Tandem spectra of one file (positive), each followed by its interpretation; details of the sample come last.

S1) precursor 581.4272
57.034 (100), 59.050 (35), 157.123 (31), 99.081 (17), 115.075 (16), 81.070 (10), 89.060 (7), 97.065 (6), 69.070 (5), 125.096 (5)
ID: The ion is C30H61O10+. Likely class: Organooxygen compounds. tR 317 s.
Assigned peaks: 157.123 = C9H17O2+; 125.096 = C8H13O+; 115.075 = C6H11O2+; 99.081 = C6H11O+; 97.065 = C6H9O+; 89.060 = C4H9O2+; 81.070 = C6H9+; 69.070 = C5H9+; 59.050 = C3H7O+; 57.034 = C3H5O+

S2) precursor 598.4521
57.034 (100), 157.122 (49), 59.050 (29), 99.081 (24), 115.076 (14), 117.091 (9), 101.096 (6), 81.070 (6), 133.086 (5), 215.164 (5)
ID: Ion C30H64NO10+, likely [M+NH4]+ of C30H60O10; structure open. Likely class: Organooxygen compounds. tR 317 s.
Chance of each structure for C30H60O10 [M+NH4]+: C=CCOCC(C)OCC(C)OCC(C)OCC(C)OCC(C)OCC(C)OCC(C)OCC(C)OCC(C)O (in silico): 18%; C=CCOC(C)COC(C)COC(C)COC(C)COC(C)COC(C)COC(C)COC(C)COC(C)CO (in silico): 5%; other: 77%
Assigned peaks: 215.164 = C12H23O3+; 157.122 = C9H17O2+; 133.086 = C6H13O3+; 117.091 = C6H13O2+; 115.076 = C6H11O2+; 101.096 = C6H13O+; 99.081 = C6H11O+; 81.070 = C6H9+; 59.050 = C3H7O+; 57.034 = C3H5O+

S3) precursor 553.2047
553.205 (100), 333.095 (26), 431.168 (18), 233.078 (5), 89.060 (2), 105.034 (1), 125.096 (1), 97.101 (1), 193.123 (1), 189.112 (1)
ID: Ion C28H34NaO10+, likely [M+Na]+ of C28H34O10; structure open. Likely class: Benzene and substituted derivatives. This ion alone may not settle the call. tR 324 s.
Assigned peaks: 553.205 = precursor; 431.168 = C21H28NaO8+; 333.095 = C15H18NaO7+; 233.078 = C11H14NaO4+; 193.123 = C12H17O2+; 189.112 = C9H17O4+; 125.096 = C8H13O+; 105.034 = C7H5O+; 97.101 = C7H13+; 89.060 = C4H9O2+

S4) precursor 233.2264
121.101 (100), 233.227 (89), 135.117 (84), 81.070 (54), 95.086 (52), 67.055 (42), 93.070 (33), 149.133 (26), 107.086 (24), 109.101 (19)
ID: The ion is C17H29+. tR 346 s.
Assigned peaks: 233.227 = precursor; 149.133 = C11H17+ (C6H12 lost); 135.117 = C10H15+ (C7H14 lost); 121.101 = C9H13+; 109.101 = C8H13+; 107.086 = C8H11+; 95.086 = C7H11+; 93.070 = C7H9+; 81.070 = C6H9+; 67.055 = C5H7+

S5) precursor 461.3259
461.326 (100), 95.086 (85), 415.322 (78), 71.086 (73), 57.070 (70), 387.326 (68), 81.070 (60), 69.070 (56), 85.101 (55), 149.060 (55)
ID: Ion formula probably C28H45O5+. tR 365 s.
Assigned peaks: 461.326 = precursor; 415.322 = C27H43O3+ (CH2O2 lost); 387.326 = C26H43O2+ (C2H2O3 lost); 149.060 = C9H9O2+; 95.086 = C7H11+; 85.101 = C6H13+; 81.070 = C6H9+; 71.086 = C5H11+; 69.070 = C5H9+; 57.070 = C4H9+

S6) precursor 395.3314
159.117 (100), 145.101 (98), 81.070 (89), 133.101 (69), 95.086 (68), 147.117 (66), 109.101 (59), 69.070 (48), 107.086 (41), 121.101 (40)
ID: Ion formula probably C28H43O+. This ion alone may not settle the call. tR 384 s.
Assigned peaks: 159.117 = C12H15+; 147.117 = C11H15+; 145.101 = C11H13+; 133.101 = C10H13+; 121.101 = C9H13+; 109.101 = C8H13+; 107.086 = C8H11+; 95.086 = C7H11+; 81.070 = C6H9+; 69.070 = C5H9+

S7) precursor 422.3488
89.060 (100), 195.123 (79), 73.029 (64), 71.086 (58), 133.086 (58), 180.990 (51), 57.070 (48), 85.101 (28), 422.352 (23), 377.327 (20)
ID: Ion C22H48NO6+, likely [M+NH4]+ of C22H44O6; structure open. tR 387 s.
Chance of each structure for C22H44O6 [M+NH4]+: CCCCCCCCCCCCCOCCOCCOCCOCCOC=O (in silico): 20%; other: 80%
Assigned peaks: 422.352 = precursor; 377.327 = C21H45O5+ (CH3NO lost); 195.123 = C8H19O5+; 85.101 = C6H13+; 73.029 = C3H5O2+; 71.086 = C5H11+; 57.070 = C4H9+

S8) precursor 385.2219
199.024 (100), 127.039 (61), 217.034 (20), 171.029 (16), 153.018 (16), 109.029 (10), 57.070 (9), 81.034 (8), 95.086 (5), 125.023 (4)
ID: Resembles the [M+H]+ spectrum of Dodecyl gallate (CCCCCCCCCCCCOC(=O)c1cc(O)c(O)c(O)c1, m/z 339.2166); the precursor differs by +CH2O2. Likely C20H32O7, observed as [M+H]+. Treat the relationship as a lead only. tR 390 s.
Assigned peaks: 217.034 = C8H9O7+; 199.024 = C8H7O6+; 171.029 = C7H7O5+; 153.018 = C7H5O4+; 127.039 = C6H7O3+; 125.023 = C6H5O3+; 109.029 = C6H5O2+; 95.086 = C7H11+; 81.034 = C5H5O+; 57.070 = C4H9+

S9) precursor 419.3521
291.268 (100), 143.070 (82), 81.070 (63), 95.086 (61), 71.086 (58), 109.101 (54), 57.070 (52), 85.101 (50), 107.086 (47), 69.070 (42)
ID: Level 3: related to the [M+H]+ ion of Cholestan-3-One, CC(C)CCCC(C)C1CCC2C3CCC4CC(=O)CCC4(C)C3CCC12C, with +O2 (+31.9898 Da). Formula C27H46O3, [M+H]+. The formula is firmer than the structure. tR 390 s.
Assigned peaks: 109.101 = C8H13+; 107.086 = C8H11+; 95.086 = C7H11+; 85.101 = C6H13+; 81.070 = C6H9+; 71.086 = C5H11+; 69.070 = C5H9+; 57.070 = C4H9+

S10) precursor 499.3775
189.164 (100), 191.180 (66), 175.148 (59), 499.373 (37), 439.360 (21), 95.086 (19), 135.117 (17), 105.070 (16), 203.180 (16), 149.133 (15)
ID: The ion is C32H51O4+. tR 397 s.
Assigned peaks: 499.373 = precursor; 203.180 = C15H23+; 191.180 = C14H23+; 189.164 = C14H21+; 175.148 = C13H19+; 149.133 = C11H17+; 135.117 = C10H15+; 105.070 = C8H9+; 95.086 = C7H11+

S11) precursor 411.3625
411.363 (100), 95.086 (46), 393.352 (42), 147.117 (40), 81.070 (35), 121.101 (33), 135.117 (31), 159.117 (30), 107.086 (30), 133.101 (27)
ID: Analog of ergocalciferol (C=C1CCC(O)CC1=CC=C1CCCC2(C)C1CCC2C(C)C=CC(C)C(C)C); mass difference +14.0157, +CH2. Ion C29H47O+, neutral C29H46O. Suggests one more CH2 (methylated form or homolog). The scaffold is a hypothesis. tR 398 s.
Assigned peaks: 411.363 = precursor; 393.352 = C29H45+ (H2O lost); 159.117 = C12H15+; 147.117 = C11H15+; 135.117 = C10H15+; 133.101 = C10H13+; 121.101 = C9H13+; 107.086 = C8H11+; 95.086 = C7H11+; 81.070 = C6H9+

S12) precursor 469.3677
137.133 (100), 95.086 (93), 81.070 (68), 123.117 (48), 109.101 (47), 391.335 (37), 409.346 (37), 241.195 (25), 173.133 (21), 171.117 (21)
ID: The ion is C31H49O3+. tR 407 s.
Assigned peaks: 409.346 = C29H45O+ (C2H4O2 lost); 241.195 = C18H25+; 173.133 = C13H17+; 171.117 = C13H15+; 137.133 = C10H17+; 123.117 = C9H15+; 109.101 = C8H13+; 95.086 = C7H11+; 81.070 = C6H9+

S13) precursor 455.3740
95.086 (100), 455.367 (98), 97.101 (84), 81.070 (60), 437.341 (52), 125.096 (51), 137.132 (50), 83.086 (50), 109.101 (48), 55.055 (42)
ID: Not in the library, but it fragments like MG 24:1 offset by +13.9793 = +O -H2. Ion C27H51O5+, neutral C27H50O5. Probably CH2 oxidized to a carbonyl; the site is not known. Treat the relationship as a lead only. tR 412 s.
Assigned peaks: 137.132 = C10H17+; 125.096 = C8H13O+; 109.101 = C8H13+; 97.101 = C7H13+; 95.086 = C7H11+; 83.086 = C6H11+; 81.070 = C6H9+; 55.055 = C4H7+

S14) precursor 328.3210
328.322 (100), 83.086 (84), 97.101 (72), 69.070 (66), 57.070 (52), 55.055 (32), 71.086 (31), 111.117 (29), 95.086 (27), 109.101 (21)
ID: Ion C20H42NO2+, likely [M+H]+ of C20H41NO2; structure open. Likely class: Fatty Acyls. tR 416 s.
Assigned peaks: 328.322 = precursor; 111.117 = C8H15+; 109.101 = C8H13+; 97.101 = C7H13+; 95.086 = C7H11+; 83.086 = C6H11+; 71.086 = C5H11+; 69.070 = C5H9+; 57.070 = C4H9+; 55.055 = C4H7+

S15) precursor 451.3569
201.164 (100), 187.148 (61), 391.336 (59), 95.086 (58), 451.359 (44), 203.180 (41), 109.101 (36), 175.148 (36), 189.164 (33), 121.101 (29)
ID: The ion is C31H47O2+. Likely class: Prenol lipids. tR 418 s.
Assigned peaks: 451.359 = precursor; 391.336 = C29H43+ (C2H4O2 lost); 203.180 = C15H23+; 201.164 = C15H21+; 189.164 = C14H21+; 187.148 = C14H19+; 175.148 = C13H19+; 121.101 = C9H13+; 109.101 = C8H13+; 95.086 = C7H11+

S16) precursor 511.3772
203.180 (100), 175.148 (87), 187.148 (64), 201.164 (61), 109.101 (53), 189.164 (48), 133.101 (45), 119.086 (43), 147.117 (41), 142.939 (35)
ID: Level 3: related to the [M+H-H2O]+ ion of 4,5,9,9,13,20,20-heptamethyl-24-oxahexacyclo[17.3.2.0<1,18>.0<4,17>.0<5,14>.0< 8,13>]tetracos-10-yl acetate, CC(=O)OC1CCC2(C)C(CCC3(C)C2CCC2C4C5OCC4(CCC5(C)C)CCC23C)C1(C)C, with +CO2 (+43.9898 Da). Ion formula C33H51O4+. The formula is firmer than the structure. tR 419 s.
Assigned peaks: 203.180 = C15H23+; 201.164 = C15H21+; 189.164 = C14H21+; 187.148 = C14H19+; 175.148 = C13H19+; 147.117 = C11H15+; 133.101 = C10H13+; 119.086 = C9H11+; 109.101 = C8H13+

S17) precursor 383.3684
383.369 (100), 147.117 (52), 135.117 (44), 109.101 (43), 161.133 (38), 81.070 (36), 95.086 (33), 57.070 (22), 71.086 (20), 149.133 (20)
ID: The ion is C28H47+. Likely class: Steroids and steroid derivatives. tR 427 s.
Chance of each structure: Campesterol, CC(C)C(C)CCC(C)C1CCC2C3CC=C4CC(O)CCC4(C)C3CCC12C as [M+H-H2O]+: 26%; 6alpha-hydroxycampestanol, CC(C)C(C)CCC(C)C1CCC2C3CC(O)C4CC(O)CCC4(C)C3CCC12C as [M+H-2H2O]+: 4%; other: 70%
Assigned peaks: 383.369 = precursor; 161.133 = C12H17+; 149.133 = C11H17+; 147.117 = C11H15+; 135.117 = C10H15+; 109.101 = C8H13+; 95.086 = C7H11+; 81.070 = C6H9+; 71.086 = C5H11+; 57.070 = C4H9+

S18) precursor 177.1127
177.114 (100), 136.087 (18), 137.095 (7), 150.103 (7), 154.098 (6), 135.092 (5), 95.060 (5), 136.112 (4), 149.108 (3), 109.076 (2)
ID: The ion is C9H13N4+. tR 613 s.
Assigned peaks: 177.114 = precursor; 150.103 = C8H12N3+ (HCN lost); 137.095 = C7H11N3+•; 136.087 = C7H10N3+ (C2H3N lost); 135.092 = C8H11N2+ (CH2N2 lost); 109.076 = C6H9N2+ (C3H4N2 lost); 95.060 = C5H7N2+ (C4H6N2 lost)

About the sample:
Source: Homo sapiens
Mass spectrometer: Q Exactive
Treatment: bacteriophage therapy with antibiotics
Clinical group: Staphylococcus aureus device infection
Extract: methanol-water (4:1)
Material: saliva swab
Time: day 19
Method: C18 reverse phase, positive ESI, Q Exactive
Dataset: Bacteriophage
